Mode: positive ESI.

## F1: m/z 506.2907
- 148.003 = 100
- 149.997 = 3
- 363.264 = 2
- 488.278 = 53 C26H43NNaO4S+ loss of H2O
- 489.280 = 14
- 490.279 = 4
- 504.244 = 3
- 506.291 = 3 C26H45NNaO5S+ (precursor)
ID: C26H45NNaO5S+; most likely C26H45NO5S as [M+Na]+. No structure assigned. Observed at 313 s.
Ranked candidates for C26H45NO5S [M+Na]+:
CC(CCC(=O)NCCS(=O)(=O)O)C1CCC2C3C(O)CC4CCCCC4(C)C3CCC12C: 0.08
CC(CCC(=O)NCCS(=O)(=O)O)C1CCC2C3CCC4CC(O)CCC4(C)C3CC(C)C12: 0.04
not listed: 0.88

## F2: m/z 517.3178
- 133.101 = 8 C10H13+
- 147.117 = 9 C11H15+
- 159.116 = 13 C12H15+
- 161.134 = 12 C9H21S+
- 173.132 = 9 C13H17+
- 201.163 = 11 C15H21+
- 213.164 = 23 C16H21+
- 215.179 = 10 C16H23+
- 227.179 = 14 C17H23+
- 241.193 = 10 C18H25+
- 255.209 = 19 C19H27+
- 365.317 = 65
- 366.323 = 18
- 383.329 = 41 C24H47OS+
- 384.329 = 14
- 463.285 = 100 C27H43O4S+ loss of 3 H2O
- 464.290 = 37
- 465.287 = 10
ID: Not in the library, but it fragments like 5beta-Cholestane-3alpha,7alpha,12alpha,26-tetrol (CC(CO)CCCC(C)C1CCC2C3C(O)CC4CC(O)CCC4(C)C3CC(O)C12C) offset by +79.9568 = +O3S. Formula C27H48O7S, [M+H]+. The formula is firmer than the structure. Observed at 319 s.

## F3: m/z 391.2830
- 119.084 = 31 C9H11+
- 121.100 = 21 C9H13+
- 133.100 = 36 C10H13+
- 145.100 = 24 C11H13+
- 147.115 = 47
- 159.116 = 29 C12H15+
- 161.133 = 52
- 173.133 = 22
- 175.148 = 32 C13H19+
- 187.148 = 25 C14H19+
- 189.165 = 21
- 199.149 = 27
- 201.164 = 23 C15H21+
- 203.179 = 32 C15H23+
- 213.163 = 48 C16H21+
- 255.209 = 70 C19H27+
- 257.226 = 29 C19H29+
- 355.263 = 100 C24H35O2+ loss of 2 H2O
ID: [M+H-H2O]+ of C24H40O5: cholic acid, CC(CCC(=O)O)C1CCC2C3C(O)CC4CC(O)CCC4(C)C3CC(O)C12C, or an isomer much like it. Likely class: Steroids and steroid derivatives. Observed at 299 s.
Ranked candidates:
3alpha,12alpha-Dihydroxy-5beta-chol-8-en-24-oic Acid, CC(CCC(=O)O)C1CCC2C3=C(CC(O)C21C)C1(C)CCC(O)CC1CC3 as [M+H]+: 0.16
cholic acid, CC(CCC(=O)O)C1CCC2C3C(O)CC4CC(O)CCC4(C)C3CC(O)C12C as [M+H-H2O]+: 0.10
avicholic acid, CC(CCC(=O)O)C1C(O)CC2C3C(O)CC4CC(O)CCC4(C)C3CCC21C as [M+H-H2O]+: 0.03
not listed: 0.71

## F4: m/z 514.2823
- 126.021 = 56 C2H8NO3S+
- 157.091 = 26
- 183.114 = 24
- 185.130 = 33 C14H17+
- 197.137 = 24
- 199.150 = 23 C12H23S+
- 208.055 = 26
- 209.131 = 32 C16H17+
- 211.151 = 26 C13H23S+
- 225.131 = 26
- 225.162 = 25 C17H21+
- 227.145 = 57 C13H23OS+
- 235.147 = 44 C18H19+
- 253.154 = 31
- 317.224 = 72 C24H29+
- 335.236 = 100
- 336.239 = 31
- 460.252 = 59 C26H38NO4S+ loss of 3 H2O
ID: C26H44NO7S+; most likely C26H43NO7S as [M+H]+. No structure assigned. Likely class: Steroids and steroid derivatives. Observed at 212 s.
Ranked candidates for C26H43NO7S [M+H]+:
7-oxo-taurodeoxycholate, CC(CCC(=O)NCCS(=O)(=O)O)C1CCC2C3C(=O)CC4CC(O)CCC4(C)C3CC(O)C12C: 0.38
not listed: 0.62

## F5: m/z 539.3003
- 126.022 = 3
- 145.100 = 3
- 147.116 = 4
- 149.132 = 3
- 161.132 = 3
- 175.147 = 3
- 184.073 = 4
- 201.164 = 9 C15H21+
- 215.179 = 6 C16H23+
- 250.111 = 4
- 381.311 = 6
- 441.332 = 100 C27H46NaO3+ loss of H2O4S
- 442.336 = 30
- 443.341 = 6
- 459.343 = 40 C27H48NaO4+ loss of SO3
- 460.347 = 12
- 504.311 = 3
- 506.330 = 15
ID: C27H48NaO7S+; most likely C27H48O7S as [M+Na]+. No structure assigned. Observed at 321 s.

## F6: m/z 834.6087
- 337.252 = 4 C24H33O+
- 355.261 = 100 C24H35O2+
- 356.265 = 26
- 357.269 = 3
- 373.272 = 95 C24H37O3+
- 374.275 = 26
- 375.280 = 4
- 391.283 = 9 C24H39O4+
- 392.285 = 2
- 426.320 = 24 C24H44NO5+
- 427.322 = 6
- 431.275 = 9
ID: The ion is C48H84NO10+. Observed at 296 s.

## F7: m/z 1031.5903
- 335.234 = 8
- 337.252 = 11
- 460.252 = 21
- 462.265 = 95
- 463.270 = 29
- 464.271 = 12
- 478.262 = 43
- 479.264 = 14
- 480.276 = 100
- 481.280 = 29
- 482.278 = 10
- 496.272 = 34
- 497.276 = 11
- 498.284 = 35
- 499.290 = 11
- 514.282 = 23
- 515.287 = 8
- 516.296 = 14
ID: The ion is C52H91N2O14S2+. Observed at 233 s.
Ranked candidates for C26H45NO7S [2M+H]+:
taurohyocholic acid, CC(CCC(=O)NCCS(=O)(=O)O)C1CCC2C3C(O)C(O)C4CC(O)CCC4(C)C3CCC12C: 0.30
not listed: 0.70

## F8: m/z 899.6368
- 158.080 = 3
- 201.166 = 4
- 252.159 = 2
- 321.258 = 3
- 339.267 = 9 C24H35O+
- 340.275 = 3
- 414.298 = 100 C26H40NO3+
- 415.302 = 32
- 416.307 = 4
- 432.308 = 24 C26H42NO4+
- 433.314 = 6
- 450.318 = 3
- 489.319 = 30
- 490.319 = 11
- 491.325 = 2
ID: The ion is C52H87N2O10+. Likely class: Steroids and steroid derivatives. Observed at 301 s.

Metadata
Source given for the study: animalia
Acquired on: maXis
Preparation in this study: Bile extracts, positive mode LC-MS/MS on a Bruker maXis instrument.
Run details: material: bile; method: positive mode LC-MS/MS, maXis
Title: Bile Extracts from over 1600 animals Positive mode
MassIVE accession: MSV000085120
